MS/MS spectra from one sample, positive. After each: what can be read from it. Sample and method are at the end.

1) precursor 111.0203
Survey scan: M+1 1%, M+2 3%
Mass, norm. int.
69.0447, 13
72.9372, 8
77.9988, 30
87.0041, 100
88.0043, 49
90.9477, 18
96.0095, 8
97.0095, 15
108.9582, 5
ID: No annotation. Eluted at 19.1 min. Energy setting: 25.

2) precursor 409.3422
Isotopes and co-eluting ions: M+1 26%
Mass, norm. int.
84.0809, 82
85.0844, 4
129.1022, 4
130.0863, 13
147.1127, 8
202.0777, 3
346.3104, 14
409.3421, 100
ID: C24H45N2O3+; most likely C24H44N2O3 as [M+H]+. No structure assigned. Eluted at 19.2 min. Energy setting: 25.
Assigned peaks: m/z 409.3421 precursor; m/z 346.3104 C23H40NO+ loss of CH5NO2; m/z 147.1127 C6H15N2O2+; m/z 130.0863 C6H12NO2+; m/z 129.1022 C6H13N2O+; m/z 84.0809 C5H10N+

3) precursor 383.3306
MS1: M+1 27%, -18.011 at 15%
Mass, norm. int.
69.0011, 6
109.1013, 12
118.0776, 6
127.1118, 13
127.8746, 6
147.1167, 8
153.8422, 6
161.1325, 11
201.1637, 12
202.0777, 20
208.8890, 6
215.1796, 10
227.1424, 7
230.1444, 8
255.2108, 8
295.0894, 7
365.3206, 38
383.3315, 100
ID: The ion is C27H43O+. Eluted at 20.9 min. Energy setting: 25.
Assigned peaks: m/z 383.3315 precursor; m/z 365.3206 C27H41+ loss of H2O; m/z 255.2108 C19H27+; m/z 227.1424 C16H19O+; m/z 215.1796 C16H23+; m/z 201.1637 C15H21+; m/z 161.1325 C12H17+; m/z 147.1167 C11H15+; m/z 127.1118 C8H15O+; m/z 118.0776 C9H10+•; m/z 109.1013 C8H13+

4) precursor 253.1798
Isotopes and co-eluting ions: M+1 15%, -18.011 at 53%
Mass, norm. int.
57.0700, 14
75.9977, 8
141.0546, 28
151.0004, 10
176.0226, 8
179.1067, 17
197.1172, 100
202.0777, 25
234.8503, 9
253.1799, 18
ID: C15H25O3+; most likely C15H24O3 as [M+H]+. No structure assigned. Eluted at 21.2 min. Energy setting: 25.
Assigned peaks: m/z 253.1799 precursor; m/z 197.1172 C11H17O3+ loss of C4H8; m/z 179.1067 C11H15O2+ loss of C4H10O; m/z 141.0546 C7H9O3+; m/z 57.0700 C4H9+

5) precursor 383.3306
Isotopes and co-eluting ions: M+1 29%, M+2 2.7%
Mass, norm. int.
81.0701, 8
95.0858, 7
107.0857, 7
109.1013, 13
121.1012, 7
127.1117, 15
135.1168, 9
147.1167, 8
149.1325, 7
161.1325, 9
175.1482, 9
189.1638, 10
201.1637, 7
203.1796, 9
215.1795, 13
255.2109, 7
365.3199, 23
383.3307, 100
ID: The ion is C27H43O+. Eluted at 20.6 min. Energy setting: 25.
Assigned peaks: m/z 383.3307 precursor; m/z 365.3199 C27H41+ loss of H2O; m/z 255.2109 C19H27+; m/z 215.1795 C16H23+; m/z 203.1796 C15H23+; m/z 201.1637 C15H21+; m/z 189.1638 C14H21+; m/z 175.1482 C13H19+; m/z 161.1325 C12H17+; m/z 149.1325 C11H17+; m/z 147.1167 C11H15+; m/z 135.1168 C10H15+; m/z 127.1117 C8H15O+; m/z 121.1012 C9H13+; m/z 109.1013 C8H13+; m/z 107.0857 C8H11+; m/z 95.0858 C7H11+; m/z 81.0701 C6H9+

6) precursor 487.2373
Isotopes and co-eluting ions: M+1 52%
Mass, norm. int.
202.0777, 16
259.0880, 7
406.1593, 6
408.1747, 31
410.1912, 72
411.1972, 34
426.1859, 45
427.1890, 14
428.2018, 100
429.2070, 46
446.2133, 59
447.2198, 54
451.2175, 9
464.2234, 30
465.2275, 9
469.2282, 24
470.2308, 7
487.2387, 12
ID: Not annotated. Eluted at 20.1 min. Energy setting: 25.

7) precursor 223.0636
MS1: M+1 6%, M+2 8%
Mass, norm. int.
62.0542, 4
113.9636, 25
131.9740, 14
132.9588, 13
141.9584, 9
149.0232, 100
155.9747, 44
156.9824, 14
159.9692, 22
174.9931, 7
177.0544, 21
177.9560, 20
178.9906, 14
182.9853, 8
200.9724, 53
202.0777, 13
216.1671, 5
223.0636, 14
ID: No annotation. Eluted at 18.7 min. Energy setting: 25.

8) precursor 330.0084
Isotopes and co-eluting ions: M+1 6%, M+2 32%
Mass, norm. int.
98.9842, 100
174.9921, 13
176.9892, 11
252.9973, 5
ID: No annotation. Eluted at 19.1 min. Energy setting: 25.

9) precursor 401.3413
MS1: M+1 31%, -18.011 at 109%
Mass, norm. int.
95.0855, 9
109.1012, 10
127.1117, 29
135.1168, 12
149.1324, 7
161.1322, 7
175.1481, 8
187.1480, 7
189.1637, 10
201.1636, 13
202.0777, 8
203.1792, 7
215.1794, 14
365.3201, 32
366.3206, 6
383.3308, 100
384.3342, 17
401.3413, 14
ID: The ion is C27H45O2+. Eluted at 20.6 min. Energy setting: 25.
Assigned peaks: m/z 401.3413 precursor; m/z 383.3308 C27H43O+ loss of H2O; m/z 365.3201 C27H41+ loss of 2 H2O; m/z 215.1794 C16H23+; m/z 203.1792 C15H23+; m/z 201.1636 C15H21+; m/z 189.1637 C14H21+; m/z 187.1480 C14H19+; m/z 175.1481 C13H19+; m/z 161.1322 C12H17+; m/z 149.1324 C11H17+; m/z 135.1168 C10H15+; m/z 127.1117 C8H15O+; m/z 109.1012 C8H13+; m/z 95.0855 C7H11+

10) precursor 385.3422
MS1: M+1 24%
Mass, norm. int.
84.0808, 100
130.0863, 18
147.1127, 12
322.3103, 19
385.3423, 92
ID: C22H45N2O3+; most likely C22H44N2O3 as [M+H]+. No structure assigned. Eluted at 19.8 min. Energy setting: 25.
Structure candidates for C22H44N2O3 [M+H]+, most likely first: 0.18 2-amino-6-(hexadecanoylamino)hexanoic acid, CCCCCCCCCCCCCCCC(=O)NCCCCC(N)C(=O)O; 0.12 Lys-C16:0, CCCCCCCCCCCCCCCC(=O)NC(CCCCN)C(=O)O; 0.70 none of these
Assigned peaks: m/z 385.3423 precursor; m/z 322.3103 C21H40NO+ loss of CH5NO2; m/z 147.1127 C6H15N2O2+; m/z 130.0863 C6H12NO2+; m/z 84.0808 C5H10N+

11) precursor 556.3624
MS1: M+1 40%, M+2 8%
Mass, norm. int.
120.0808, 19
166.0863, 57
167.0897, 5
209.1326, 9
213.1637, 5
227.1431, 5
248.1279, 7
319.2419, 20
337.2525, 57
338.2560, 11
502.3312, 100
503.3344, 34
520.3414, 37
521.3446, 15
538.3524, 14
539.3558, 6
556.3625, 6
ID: Tentative: Phe-CA (C33H49NO6, [M+H]+), C(Cc1ccccc1)(NC(=O)CCC(C)C1CCC2C3C(O)CC4CC(O)CCC4(C)C3CC(O)C12C)C(=O)O, or a close isomer. Eluted at 18.8 min. Energy setting: 25.
Assigned peaks: m/z 556.3625 precursor; m/z 520.3414 C33H46NO4+ loss of 2 H2O; m/z 502.3312 C33H44NO3+ loss of 3 H2O; m/z 337.2525 C24H33O+; m/z 319.2419 C24H31+; m/z 248.1279 C14H18NO3+; m/z 227.1431 C16H19O+; m/z 213.1637 C16H21+; m/z 209.1326 C16H17+; m/z 166.0863 C9H12NO2+; m/z 120.0808 C8H10N+

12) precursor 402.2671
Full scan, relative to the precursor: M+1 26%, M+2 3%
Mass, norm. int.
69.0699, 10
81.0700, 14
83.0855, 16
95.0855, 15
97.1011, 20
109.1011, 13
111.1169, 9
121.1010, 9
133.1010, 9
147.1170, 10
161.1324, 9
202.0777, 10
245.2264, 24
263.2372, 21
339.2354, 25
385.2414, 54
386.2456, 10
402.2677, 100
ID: Ion formula probably C21H40NO4S+. Eluted at 20.2 min. Energy setting: 25.
Assigned peaks: m/z 402.2677 precursor; m/z 385.2414 C21H37O4S+ loss of NH3; m/z 339.2354 C20H35O2S+ loss of CH5NO2; m/z 263.2372 C18H31O+; m/z 245.2264 C18H29+; m/z 161.1324 C12H17+; m/z 147.1170 C11H15+; m/z 133.1010 C10H13+; m/z 121.1010 C9H13+; m/z 111.1169 C8H15+; m/z 109.1011 C8H13+; m/z 97.1011 C7H13+; m/z 95.0855 C7H11+; m/z 83.0855 C6H11+; m/z 81.0700 C6H9+; m/z 69.0699 C5H9+

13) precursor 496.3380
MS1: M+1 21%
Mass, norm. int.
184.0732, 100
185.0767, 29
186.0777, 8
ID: The ion is C24H51NO7P+. Class: Glycerophospholipids. Eluted at 21.6 min. Energy setting: 25.
Assigned peaks: m/z 184.0732 C5H15NO4P+

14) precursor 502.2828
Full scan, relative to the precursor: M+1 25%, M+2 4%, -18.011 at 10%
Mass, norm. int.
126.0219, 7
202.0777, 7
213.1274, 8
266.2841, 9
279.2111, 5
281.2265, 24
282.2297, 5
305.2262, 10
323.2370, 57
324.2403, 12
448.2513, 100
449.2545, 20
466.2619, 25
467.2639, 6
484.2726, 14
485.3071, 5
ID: Level 3: C25H43NO7S | [M+H]+ | CC(CC(=O)NCCS(=O)(=O)O)C1CCC2C3C(O)CC4CC(O)CCC4(C)C3CC(O)C12C or isomer. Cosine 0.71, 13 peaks. Eluted at 20.2 min. Energy setting: 25.
Assigned peaks: m/z 466.2619 C25H40NO5S+ loss of 2 H2O; m/z 448.2513 C25H38NO4S+ loss of 3 H2O; m/z 323.2370 C23H31O+; m/z 305.2262 C23H29+; m/z 213.1274 C15H17O+; m/z 126.0219 C2H8NO3S+

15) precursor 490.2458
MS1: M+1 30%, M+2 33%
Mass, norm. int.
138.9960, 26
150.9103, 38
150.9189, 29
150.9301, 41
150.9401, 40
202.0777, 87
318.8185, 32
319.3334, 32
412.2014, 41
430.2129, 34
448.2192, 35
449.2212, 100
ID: No confident match or formula. Eluted at 20.1 min. Energy setting: 25.

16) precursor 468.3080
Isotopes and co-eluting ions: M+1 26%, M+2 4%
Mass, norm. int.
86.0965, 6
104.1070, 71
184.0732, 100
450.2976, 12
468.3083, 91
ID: Lipid: LPC 14:0 (C22H46NO7P, [M+H]+). Eluted at 19.6 min. Energy setting: 25.
Assigned peaks: m/z 468.3083 precursor; m/z 450.2976 C22H45NO6P+ loss of H2O; m/z 184.0732 C5H15NO4P+; m/z 104.1070 C5H14NO+; m/z 86.0965 C5H12N+

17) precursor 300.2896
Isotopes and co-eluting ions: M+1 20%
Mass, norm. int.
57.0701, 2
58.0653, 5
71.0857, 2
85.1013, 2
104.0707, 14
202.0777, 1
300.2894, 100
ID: The ion is C18H38NO2+. Eluted at 19.6 min. Energy setting: 25.
Structure candidates, most likely first: 0.06 laurcetium, CCCCCCCCCCCC[N+](C)(C)CC(=O)OCC as [M]+; 0.04 carboxymethyl-dimethyl-tetradecylazanium, CCCCCCCCCCCCCC[N+](C)(C)CC(=O)O as [M+H]+; 0.90 none of these
Assigned peaks: m/z 300.2894 precursor; m/z 104.0707 C4H10NO2+; m/z 85.1013 C6H13+; m/z 71.0857 C5H11+; m/z 58.0653 C3H8N+; m/z 57.0701 C4H9+

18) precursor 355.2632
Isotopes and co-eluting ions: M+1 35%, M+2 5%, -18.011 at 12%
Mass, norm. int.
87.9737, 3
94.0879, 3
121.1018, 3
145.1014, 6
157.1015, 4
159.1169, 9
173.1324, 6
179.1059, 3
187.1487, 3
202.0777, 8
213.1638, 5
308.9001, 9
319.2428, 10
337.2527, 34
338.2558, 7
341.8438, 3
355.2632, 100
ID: The ion is C24H35O2+. Eluted at 20.6 min. Energy setting: 25.
Structure candidates for C24H34O2 [M+H]+, most likely first: 0.10 CC(CCC(=O)O)C1CCC2C3=CC=C4CCCCC4(C)C3=CCC21C; 0.90 none of these
Assigned peaks: m/z 355.2632 precursor; m/z 337.2527 C24H33O+ loss of H2O; m/z 319.2428 C24H31+ loss of 2 H2O; m/z 213.1638 C16H21+; m/z 187.1487 C14H19+; m/z 179.1059 C11H15O2+; m/z 173.1324 C13H17+; m/z 159.1169 C12H15+; m/z 157.1015 C12H13+; m/z 145.1014 C11H13+; m/z 121.1018 C9H13+

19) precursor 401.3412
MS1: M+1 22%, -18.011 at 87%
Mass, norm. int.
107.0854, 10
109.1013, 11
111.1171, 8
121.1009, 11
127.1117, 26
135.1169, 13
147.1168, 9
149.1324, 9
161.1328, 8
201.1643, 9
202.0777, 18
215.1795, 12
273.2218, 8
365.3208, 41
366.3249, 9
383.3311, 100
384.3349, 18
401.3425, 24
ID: The ion is C27H45O2+. Eluted at 20.9 min. Energy setting: 25.
Assigned peaks: m/z 401.3425 precursor; m/z 383.3311 C27H43O+ loss of H2O; m/z 365.3208 C27H41+ loss of 2 H2O; m/z 273.2218 C19H29O+; m/z 215.1795 C16H23+; m/z 201.1643 C15H21+; m/z 161.1328 C12H17+; m/z 149.1324 C11H17+; m/z 147.1168 C11H15+; m/z 135.1169 C10H15+; m/z 127.1117 C8H15O+; m/z 121.1009 C9H13+; m/z 111.1171 C8H15+; m/z 109.1013 C8H13+; m/z 107.0854 C8H11+

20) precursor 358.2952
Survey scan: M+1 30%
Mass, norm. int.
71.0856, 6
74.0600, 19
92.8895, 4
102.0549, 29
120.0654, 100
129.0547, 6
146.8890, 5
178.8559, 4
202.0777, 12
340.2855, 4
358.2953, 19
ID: The ion is C20H40NO4+. Class: Carboxylic acids and derivatives. Eluted at 21.2 min. Energy setting: 25.
Assigned peaks: m/z 358.2953 precursor; m/z 340.2855 C20H38NO3+ loss of H2O; m/z 129.0547 C6H9O3+; m/z 120.0654 C4H10NO3+; m/z 102.0549 C4H8NO2+; m/z 74.0600 C3H8NO+; m/z 71.0856 C5H11+

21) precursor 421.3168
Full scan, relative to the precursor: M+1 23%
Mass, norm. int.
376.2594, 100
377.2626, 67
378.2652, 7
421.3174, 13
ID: Unassigned. Eluted at 19.4 min. Energy setting: 25.

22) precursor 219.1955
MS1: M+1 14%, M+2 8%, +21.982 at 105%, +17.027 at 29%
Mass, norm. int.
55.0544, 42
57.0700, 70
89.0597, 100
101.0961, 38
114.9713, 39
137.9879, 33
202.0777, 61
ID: C12H27O3+; most likely C12H26O3 as [M+H]+. No structure assigned. Class: Organooxygen compounds. Eluted at 21.5 min. Energy setting: 25.
Structure candidates for C12H26O3 [M+H]+, most likely first: 0.30 1-[2-(2-butoxyethoxy)ethoxy]butane, CCCCOCCOCCOCCCC; 0.70 none of these
Assigned peaks: m/z 101.0961 C6H13O+; m/z 57.0700 C4H9+; m/z 55.0544 C4H7+

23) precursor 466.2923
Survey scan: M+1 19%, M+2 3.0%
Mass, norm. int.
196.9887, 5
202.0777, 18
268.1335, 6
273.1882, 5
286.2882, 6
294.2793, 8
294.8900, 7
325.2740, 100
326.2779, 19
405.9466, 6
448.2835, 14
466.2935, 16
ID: LPE 17:1, C22H44NO7P, [M+H]+; lysophosphatidylethanolamine by its class-specific fragments. Eluted at 21.6 min. Energy setting: 25.
Assigned peaks: m/z 466.2935 precursor; m/z 448.2835 C22H43NO6P+ loss of H2O; m/z 325.2740 C20H37O3+; m/z 294.2793 C19H36NO+

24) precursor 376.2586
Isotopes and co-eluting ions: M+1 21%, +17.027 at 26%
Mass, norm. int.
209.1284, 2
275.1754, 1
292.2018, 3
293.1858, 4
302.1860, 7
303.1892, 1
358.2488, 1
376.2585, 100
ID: The ion is C21H34N3O3+. Eluted at 19.3 min. Energy setting: 25.
Assigned peaks: m/z 376.2585 precursor; m/z 358.2488 C21H32N3O2+ loss of H2O; m/z 302.1860 C17H24N3O2+ loss of C4H10O; m/z 293.1858 C16H25N2O3+ loss of C5H9N; m/z 292.2018 C16H26N3O2+ loss of C5H8O; m/z 275.1754 C16H23N2O2+; m/z 209.1284 C11H17N2O2+

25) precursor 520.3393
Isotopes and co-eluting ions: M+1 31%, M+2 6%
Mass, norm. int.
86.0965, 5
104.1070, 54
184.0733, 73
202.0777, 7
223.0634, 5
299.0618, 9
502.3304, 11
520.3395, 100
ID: Lipid: LPC 18:2 (C26H50NO7P, [M+H]+). Double-bond position and branching are not determined. Eluted at 21.1 min. Energy setting: 25.
Assigned peaks: m/z 520.3395 precursor; m/z 502.3304 C26H49NO6P+ loss of H2O; m/z 184.0733 C5H15NO4P+; m/z 104.1070 C5H14NO+; m/z 86.0965 C5H12N+

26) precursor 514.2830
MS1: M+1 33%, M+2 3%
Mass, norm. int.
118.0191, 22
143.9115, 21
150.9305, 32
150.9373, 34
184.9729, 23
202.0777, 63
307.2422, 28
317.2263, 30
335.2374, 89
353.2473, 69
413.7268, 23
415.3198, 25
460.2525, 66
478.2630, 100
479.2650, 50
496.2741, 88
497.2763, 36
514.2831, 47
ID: The ion is C26H44NO7S+. Eluted at 21.0 min. Energy setting: 25.
Structure candidates for C26H43NO7S [M+H]+, most likely first: 0.39 7-oxo-taurodeoxycholate, CC(CCC(=O)NCCS(=O)(=O)O)C1CCC2C3C(=O)CC4CC(O)CCC4(C)C3CC(O)C12C; 0.04 CC(CCC(=O)NCCS(=O)(=O)O)C1CCC2C3C(=CC(O)C12C)C1(C)CCC(O)CC1CC3O; 0.03 CC(CCC(=O)NCCS(=O)(=O)O)C1CCC2C3C(O)CC4CC(O)CCC4(C)C3CC(=O)C12C; 0.54 none of these
Assigned peaks: m/z 514.2831 precursor; m/z 496.2741 C26H42NO6S+ loss of H2O; m/z 478.2630 C26H40NO5S+ loss of 2 H2O; m/z 460.2525 C26H38NO4S+ loss of 3 H2O; m/z 353.2473 C24H33O2+; m/z 335.2374 C24H31O+; m/z 317.2263 C24H29+; m/z 307.2422 C23H31+

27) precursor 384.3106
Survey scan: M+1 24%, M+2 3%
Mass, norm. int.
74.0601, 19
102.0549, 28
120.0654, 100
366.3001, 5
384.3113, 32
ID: The ion is C22H42NO4+. Eluted at 21.7 min. Energy setting: 25.
Assigned peaks: m/z 384.3113 precursor; m/z 366.3001 C22H40NO3+ loss of H2O; m/z 120.0654 C4H10NO3+; m/z 102.0549 C4H8NO2+; m/z 74.0601 C3H8NO+

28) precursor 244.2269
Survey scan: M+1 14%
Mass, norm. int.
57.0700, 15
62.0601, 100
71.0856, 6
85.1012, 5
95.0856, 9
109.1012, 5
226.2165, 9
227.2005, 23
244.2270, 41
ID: C14H29NO2, seen as [M+H]+. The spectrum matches N-lauroylethanolamine, OCCNC(=O)CCCCCCCCCCC (MSI level 2). Lipid shorthand: NAE 12:0. Chain, branch and double-bond positions are not determined. Eluted at 20.4 min. Energy setting: 25.
Assigned peaks: m/z 244.2270 precursor; m/z 227.2005 C14H27O2+ loss of NH3; m/z 226.2165 C14H28NO+ loss of H2O; m/z 109.1012 C8H13+; m/z 95.0856 C7H11+; m/z 71.0856 C5H11+; m/z 62.0601 C2H8NO+; m/z 57.0700 C4H9+

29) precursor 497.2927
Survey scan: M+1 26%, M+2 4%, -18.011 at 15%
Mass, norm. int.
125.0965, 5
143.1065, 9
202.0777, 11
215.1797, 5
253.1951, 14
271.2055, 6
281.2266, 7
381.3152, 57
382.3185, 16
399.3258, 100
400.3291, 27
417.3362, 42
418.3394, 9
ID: The ion is C27H45O6S+. Eluted at 19.0 min. Energy setting: 25.
Assigned peaks: m/z 417.3362 C27H45O3+ loss of SO3; m/z 399.3258 C27H43O2+ loss of H2O4S; m/z 281.2266 C21H29+; m/z 271.2055 C19H27O+; m/z 253.1951 C19H25+; m/z 215.1797 C16H23+; m/z 143.1065 C8H15O2+; m/z 125.0965 C8H13O+

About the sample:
Sample origin: Homo sapiens
MS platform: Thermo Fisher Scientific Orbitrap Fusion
Material: infant stool
Clinical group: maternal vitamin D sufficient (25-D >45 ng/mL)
Extract: methanol
This injection: vitamin d status: High; sample source: Infant Stool MS Ionization; chromatography: Reversed phase; Phenomenex Luna C18 (100 mm x 1 mm, 3-micron, 100 angstrom Pore)
Dataset: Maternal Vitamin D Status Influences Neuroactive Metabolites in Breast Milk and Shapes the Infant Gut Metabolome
